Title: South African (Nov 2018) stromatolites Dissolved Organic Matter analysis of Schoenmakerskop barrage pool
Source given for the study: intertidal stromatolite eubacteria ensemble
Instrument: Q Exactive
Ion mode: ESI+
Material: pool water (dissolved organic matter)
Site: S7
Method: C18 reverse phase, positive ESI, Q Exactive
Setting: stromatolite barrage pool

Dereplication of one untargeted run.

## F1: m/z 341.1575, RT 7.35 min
**+ up to 10%** 123.042,141.052 [C5H10NaO3+]
**++ 10 to 30%** 223.094 [C10H16NaO4+]
**+++ over 30%** 241.105 [C10H18NaO5+],341.157 [precursor]
Annotation: C15H26NaO7+; most likely C15H26O7 as [M+Na]+. No structure assigned.

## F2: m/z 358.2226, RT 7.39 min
**+++ over 30%** 81.070 [C6H9+],95.049 [C6H7O+],95.086 [C7H11+],99.044 [C5H7O2+],107.086 [C8H11+],109.065 [C7H9O+],109.101 [C8H13+],113.096 [C7H13O+],119.086 [C9H11+],121.101,125.096 [C8H13O+],137.096 [C9H13O+],147.117 [C11H15+],149.096 [C10H13O+],235.169 [C15H23O2+],253.180 [C15H25O3+],305.175 [C18H25O4+ (2 H2O + NH3 lost)],323.185 [C18H27O5+ (H2O + NH3 lost)]
Annotation: Ion formula C18H32NO6+; adduct and structure open.

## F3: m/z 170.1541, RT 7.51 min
**+ up to 10%** 85.029
**++ 10 to 30%** 97.065 [C6H9O+ (C4H11N lost)]
**+++ over 30%** 114.091 [C6H12NO+ (C4H8 lost)],170.154 [precursor]
Annotation: C10H20NO+; most likely C10H19NO as [M+H]+. No structure assigned.
Structure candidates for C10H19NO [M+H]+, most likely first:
N-(2-methylpropyl)hex-2-enamide, CCCC=CC(=O)NCC(C)C, p=0.28
N-butan-2-ylhex-2-enamide, CCCC=CC(=O)NC(C)CC, p=0.04
CC(C)C=CC(=O)NCC(C)C (in silico), p=0.03
other, p=0.65

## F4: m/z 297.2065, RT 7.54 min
**+ up to 10%** 93.070 [C7H9+],95.086 [C7H11+],145.101,223.132 [C13H19O3+ (C4H10O lost)],261.149
**++ 10 to 30%** 81.070 [C6H9+],99.080 [C6H11O+],107.086 [C8H11+],109.065 [C7H9O+],121.101,149.096 [C10H13O+],163.112 [C11H15O+],165.127 [C11H17O+],238.217,261.185 [C17H25O2+ (2 H2O lost)],279.161
**+++ over 30%** 233.190 [C16H25O+ (CH2O2 + H2O lost)],279.195 [C17H27O3+ (H2O lost)]
Annotation: Ion formula C17H29O4+; adduct and structure open.

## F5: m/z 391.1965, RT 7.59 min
**+ up to 10%** 81.070 [C6H9+],95.049 [C6H7O+],95.086 [C7H11+],105.055 [C4H9O3+],107.086 [C8H11+],109.065 [C7H9O+],109.101 [C8H13+],119.085 [C9H11+],170.141,205.107 [C9H17O5+],373.202
**++ 10 to 30%** 87.044 [C4H7O2+],149.023 [C8H5O3+],169.086 [C9H13O3+],187.097 [C9H15O4+]
**+++ over 30%** 83.049 [C5H7O+],99.092,101.060 [C5H9O2+]
Annotation: Ion formula C18H31O9+; adduct and structure open. Another ion of the same compound would help confirm this.
